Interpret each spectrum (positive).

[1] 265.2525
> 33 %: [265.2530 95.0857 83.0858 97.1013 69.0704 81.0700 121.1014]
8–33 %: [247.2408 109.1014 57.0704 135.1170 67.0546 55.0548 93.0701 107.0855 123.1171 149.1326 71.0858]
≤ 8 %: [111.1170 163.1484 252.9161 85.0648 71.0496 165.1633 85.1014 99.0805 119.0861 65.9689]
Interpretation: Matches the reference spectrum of FA 18:1: C18H34O2, ion [M+H-H2O]+. The chain is known only by its carbons and double bonds. Compound class: fatty acid. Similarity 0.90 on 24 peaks. It comes off at 6.8 min.
Fragment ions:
  265.2530 C18H33O+ precursor
  165.1633 C12H21+
  163.1484 C12H19+
  149.1326 C11H17+
  135.1170 C10H15+
  123.1171 C9H15+
  121.1014 C9H13+
  111.1170 C8H15+
  109.1014 C8H13+
  107.0855 C8H11+
  99.0805 C6H11O+
  97.1013 C7H13+
  95.0857 C7H11+
  93.0701 C7H9+
  85.1014 C6H13+
  85.0648 C5H9O+
  83.0858 C6H11+
  81.0700 C6H9+
  71.0858 C5H11+
  71.0496 C4H7O+
  69.0704 C5H9+
  67.0546 C5H7+
  57.0704 C4H9+
  55.0548 C4H7+

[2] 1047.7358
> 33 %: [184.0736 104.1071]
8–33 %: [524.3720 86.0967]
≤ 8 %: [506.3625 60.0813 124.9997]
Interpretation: The ion is C52H109N2O14P2+. Class: Glycerophospholipids. It comes off at 6.9 min.
Fragment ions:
  184.0736 C5H15NO4P+
  124.9997 C2H6O4P+
  104.1071 C5H14NO+
  86.0967 C5H12N+
  60.0813 C3H10N+

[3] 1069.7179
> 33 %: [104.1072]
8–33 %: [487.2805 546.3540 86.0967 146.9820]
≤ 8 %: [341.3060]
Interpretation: The ion is C52H108N2NaO14P2+. Class: Glycerophospholipids. It comes off at 6.9 min.
Fragment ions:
  146.9820 C2H5NaO4P+
  104.1072 C5H14NO+
  86.0967 C5H12N+

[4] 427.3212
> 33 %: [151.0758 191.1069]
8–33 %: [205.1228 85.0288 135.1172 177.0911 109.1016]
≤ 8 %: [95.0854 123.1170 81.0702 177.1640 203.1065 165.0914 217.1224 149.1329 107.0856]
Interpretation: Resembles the [M+H]+ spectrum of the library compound (CC(C)=CCCC(C)=CCCC(C)=CCC=C(C)CCc1cc(O)cc(O)c1O, m/z 399.2894); the precursor differs by +C2H4. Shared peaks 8, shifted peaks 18. Ion C28H43O3+, neutral C28H42O3. Treat the relationship as a lead only. It comes off at 6.9 min.
Fragment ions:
  217.1224 C14H17O2+
  205.1228 C13H17O2+
  203.1065 C13H15O2+
  191.1069 C12H15O2+
  177.1640 C13H21+
  177.0911 C11H13O2+
  165.0914 C10H13O2+
  151.0758 C9H11O2+
  149.1329 C11H17+
  135.1172 C10H15+
  123.1170 C9H15+
  109.1016 C8H13+
  107.0856 C8H11+
  95.0854 C7H11+
  81.0702 C6H9+

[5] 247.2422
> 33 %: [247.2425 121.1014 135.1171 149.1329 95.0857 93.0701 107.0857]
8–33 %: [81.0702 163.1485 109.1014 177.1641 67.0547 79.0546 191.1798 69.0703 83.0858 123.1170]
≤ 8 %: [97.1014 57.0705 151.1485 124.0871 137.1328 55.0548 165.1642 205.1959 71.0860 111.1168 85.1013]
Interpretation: The ion is C18H31+. It comes off at 6.9 min.
Fragment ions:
  247.2425 C18H31+ precursor
  205.1959 C15H25+ (loss of C3H6)
  191.1798 C14H23+ (loss of C4H8)
  177.1641 C13H21+ (loss of C5H10)
  165.1642 C12H21+ (loss of C6H10)
  163.1485 C12H19+ (loss of C6H12)
  151.1485 C11H19+ (loss of C7H12)
  149.1329 C11H17+ (loss of C7H14)
  137.1328 C10H17+
  135.1171 C10H15+
  123.1170 C9H15+
  121.1014 C9H13+
  111.1168 C8H15+
  109.1014 C8H13+
  107.0857 C8H11+
  97.1014 C7H13+
  95.0857 C7H11+
  93.0701 C7H9+
  83.0858 C6H11+
  81.0702 C6H9+
  79.0546 C6H7+
  71.0860 C5H11+
  69.0703 C5H9+
  67.0547 C5H7+
  57.0705 C4H9+
  55.0548 C4H7+

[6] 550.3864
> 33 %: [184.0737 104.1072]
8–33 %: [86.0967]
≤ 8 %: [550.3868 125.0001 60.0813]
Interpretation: Lipid: LPC 20:1 (C28H56NO7P, [M+H]+). It comes off at 6.9 min.
Fragment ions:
  550.3868 C28H57NO7P+ precursor
  184.0737 C5H15NO4P+
  125.0001 C2H6O4P+
  104.1072 C5H14NO+
  86.0967 C5H12N+
  60.0813 C3H10N+

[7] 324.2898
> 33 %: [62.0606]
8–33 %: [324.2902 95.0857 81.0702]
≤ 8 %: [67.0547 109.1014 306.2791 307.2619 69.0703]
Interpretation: [M+H]+ of NAE 18:2, C20H37NO2. It comes off at 7.0 min.
Fragment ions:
  324.2902 C20H38NO2+ precursor
  109.1014 C8H13+
  95.0857 C7H11+
  81.0702 C6H9+
  67.0547 C5H7+
  62.0606 C2H8NO+

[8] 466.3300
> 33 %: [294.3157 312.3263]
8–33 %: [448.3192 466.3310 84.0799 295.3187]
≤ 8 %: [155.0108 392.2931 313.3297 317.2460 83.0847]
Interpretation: C23H49NO6P+; most likely C23H48NO6P as [M+H]+. No structure assigned. Class: Glycerophospholipids. It comes off at 7.0 min.
Fragment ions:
  466.3310 C23H49NO6P+ precursor
  448.3192 C23H47NO5P+ (loss of H2O)
  392.2931 C20H43NO4P+ (loss of C3H6O2)
  312.3263 C20H42NO+
  294.3157 C20H40N+
  155.0108 C3H8O5P+
  84.0799 C5H10N+

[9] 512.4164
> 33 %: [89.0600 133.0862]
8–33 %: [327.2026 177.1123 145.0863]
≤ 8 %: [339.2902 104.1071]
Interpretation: C26H58NO8+; most likely C26H54O8 as [M+NH4]+. No structure assigned. Class: Organooxygen compounds. It comes off at 7.0 min.
Candidates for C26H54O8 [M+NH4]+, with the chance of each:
  Dodecylheptaglycol, CCCCCCCCCCCCOCCOCCOCCOCCOCCOCCOCCO (30%)
  CCCCCCCCCCC(C)OCCOCCOCCOCCOCCOCCOCCO (in silico) (5%)
  something else (65%)
Fragment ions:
  327.2026 C14H31O8+
  177.1123 C8H17O4+
  145.0863 C7H13O3+
  133.0862 C6H13O3+
  89.0600 C4H9O2+

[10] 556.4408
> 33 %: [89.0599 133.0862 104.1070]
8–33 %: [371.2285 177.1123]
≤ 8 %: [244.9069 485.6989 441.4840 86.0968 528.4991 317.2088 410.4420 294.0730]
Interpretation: The ion is C28H62NO9+. Class: Organooxygen compounds. It comes off at 7.0 min.
Fragment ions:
  371.2285 C16H35O9+
  177.1123 C8H17O4+
  133.0862 C6H13O3+
  89.0599 C4H9O2+

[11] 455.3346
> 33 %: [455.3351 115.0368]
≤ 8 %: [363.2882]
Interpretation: C24H48NaO6+; most likely C24H48O6 as [M+Na]+. No structure assigned. Class: Fatty Acyls. It comes off at 7.0 min.
Fragment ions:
  455.3351 C24H48NaO6+ precursor
  363.2882 C21H40NaO3+ (loss of C3H8O3)
  115.0368 C3H8NaO3+

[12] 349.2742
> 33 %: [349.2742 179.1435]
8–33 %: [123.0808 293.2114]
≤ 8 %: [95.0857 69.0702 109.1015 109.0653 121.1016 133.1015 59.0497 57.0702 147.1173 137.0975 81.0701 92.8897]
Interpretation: The ion is C22H37O3+. It comes off at 7.0 min.
Fragment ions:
  349.2742 C22H37O3+ precursor
  293.2114 C18H29O3+ (loss of C4H8)
  179.1435 C12H19O+
  147.1173 C11H15+
  133.1015 C10H13+
  123.0808 C8H11O+
  121.1016 C9H13+
  109.1015 C8H13+
  109.0653 C7H9O+
  95.0857 C7H11+
  81.0701 C6H9+
  69.0702 C5H9+
  59.0497 C3H7O+
  57.0702 C4H9+

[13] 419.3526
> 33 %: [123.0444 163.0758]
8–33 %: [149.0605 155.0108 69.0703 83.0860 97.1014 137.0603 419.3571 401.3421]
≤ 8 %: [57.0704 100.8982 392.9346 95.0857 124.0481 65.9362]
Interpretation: The ion is C27H47O3+. It comes off at 7.0 min.
Candidates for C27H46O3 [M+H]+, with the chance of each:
  1-(3,5-dihydroxyphenyl)henicosan-2-one, CCCCCCCCCCCCCCCCCCCC(=O)Cc1cc(O)cc(O)c1 (5%)
  2-(21-hydroxyhenicos-1-enyl)benzene-1,3-diol, OCCCCCCCCCCCCCCCCCCCC=Cc1c(O)cccc1O (3%)
  OCCCCCCC=CCCCCCCCCCCCCCc1cc(O)cc(O)c1 (in silico) (3%)
  something else (89%)
Fragment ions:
  419.3571 C27H47O3+ precursor
  401.3421 C27H45O2+ (loss of H2O)
  163.0758 C10H11O2+
  149.0605 C9H9O2+
  137.0603 C8H9O2+
  123.0444 C7H7O2+
  97.1014 C7H13+
  95.0857 C7H11+
  83.0860 C6H11+
  69.0703 C5H9+
  57.0704 C4H9+

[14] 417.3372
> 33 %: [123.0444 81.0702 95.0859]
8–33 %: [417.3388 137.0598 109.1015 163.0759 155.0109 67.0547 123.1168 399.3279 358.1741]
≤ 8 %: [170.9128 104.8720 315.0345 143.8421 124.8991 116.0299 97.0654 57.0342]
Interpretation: Ion formula probably C27H45O3+. It comes off at 7.0 min.
Fragment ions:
  417.3388 C27H45O3+ precursor
  399.3279 C27H43O2+ (loss of H2O)
  163.0759 C10H11O2+
  137.0598 C8H9O2+
  123.1168 C9H15+
  123.0444 C7H7O2+
  109.1015 C8H13+
  97.0654 C6H9O+
  95.0859 C7H11+
  81.0702 C6H9+
  67.0547 C5H7+
  57.0342 C3H5O+

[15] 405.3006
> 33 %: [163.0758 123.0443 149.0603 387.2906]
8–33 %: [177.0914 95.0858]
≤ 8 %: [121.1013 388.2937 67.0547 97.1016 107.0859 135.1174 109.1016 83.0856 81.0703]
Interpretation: The ion is C25H41O4+. Class: Fatty Acyls. It comes off at 7.1 min.
Fragment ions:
  387.2906 C25H39O3+ (loss of H2O)
  177.0914 C11H13O2+
  163.0758 C10H11O2+
  149.0603 C9H9O2+
  135.1174 C10H15+
  123.0443 C7H7O2+
  121.1013 C9H13+
  109.1016 C8H13+
  107.0859 C8H11+
  97.1016 C7H13+
  95.0858 C7H11+
  83.0856 C6H11+
  67.0547 C5H7+

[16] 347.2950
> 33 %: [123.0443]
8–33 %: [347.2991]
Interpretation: Ion formula probably C23H39O2+. It comes off at 7.1 min.
Fragment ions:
  347.2991 C23H39O2+ precursor
  123.0443 C7H7O2+

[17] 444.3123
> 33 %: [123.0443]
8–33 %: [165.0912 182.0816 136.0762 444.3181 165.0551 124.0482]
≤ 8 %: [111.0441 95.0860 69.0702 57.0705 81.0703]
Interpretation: C27H42NO4+; most likely C27H41NO4 as [M+H]+. No structure assigned. Class: Carboxylic acids and derivatives. It comes off at 7.1 min.
Fragment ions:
  182.0816 C9H12NO3+
  165.0912 C10H13O2+
  165.0551 C9H9O3+
  136.0762 C8H10NO+
  123.0443 C7H7O2+
  111.0441 C6H7O2+
  95.0860 C7H11+
  69.0702 C5H9+

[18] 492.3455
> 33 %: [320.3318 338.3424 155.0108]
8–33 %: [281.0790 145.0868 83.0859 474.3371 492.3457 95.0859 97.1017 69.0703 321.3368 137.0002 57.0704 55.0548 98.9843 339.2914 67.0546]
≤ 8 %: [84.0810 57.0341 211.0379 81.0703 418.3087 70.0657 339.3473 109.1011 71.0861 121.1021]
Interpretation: [M+H]+ of LPE O-20:2, C25H50NO6P. It comes off at 7.1 min.
Fragment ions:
  492.3457 C25H51NO6P+ precursor
  474.3371 C25H49NO5P+ (loss of H2O)
  418.3087 C22H45NO4P+ (loss of C3H6O2)
  339.2914 C21H39O3+
  338.3424 C22H44NO+
  320.3318 C22H42N+
  211.0379 C6H12O6P+
  155.0108 C3H8O5P+
  145.0868 C7H13O3+
  137.0002 C3H6O4P+
  109.1011 C8H13+
  98.9843 H4O4P+
  97.1017 C7H13+
  95.0859 C7H11+
  84.0810 C5H10N+
  83.0859 C6H11+
  81.0703 C6H9+
  71.0861 C5H11+
  70.0657 C4H8N+
  69.0703 C5H9+
  67.0546 C5H7+
  57.0704 C4H9+
  57.0341 C3H5O+
  55.0548 C4H7+

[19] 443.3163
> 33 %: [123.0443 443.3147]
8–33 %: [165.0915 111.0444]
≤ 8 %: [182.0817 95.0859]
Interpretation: The ion is C28H43O4+. Class: Phenols. It comes off at 7.1 min.
Fragment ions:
  443.3147 C28H43O4+ precursor
  165.0915 C10H13O2+
  123.0443 C7H7O2+
  111.0444 C6H7O2+

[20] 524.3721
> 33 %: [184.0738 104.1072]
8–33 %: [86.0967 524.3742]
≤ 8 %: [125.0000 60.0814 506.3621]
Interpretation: [M+H]+ of LPC 18:0, C26H54NO7P (rule-based lipid annotation). It comes off at 7.2 min.
Fragment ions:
  524.3742 C26H55NO7P+ precursor
  184.0738 C5H15NO4P+
  125.0000 C2H6O4P+
  104.1072 C5H14NO+
  86.0967 C5H12N+
  60.0814 C3H10N+

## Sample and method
Sample origin: Mus musculus
Instrument: Q Exactive
Method: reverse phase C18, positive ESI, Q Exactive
Material: caecum
Extract: methanol-water (1:1)
Title: ABX 3D Mouse Plates 1-16
Keywords: 3DMouse
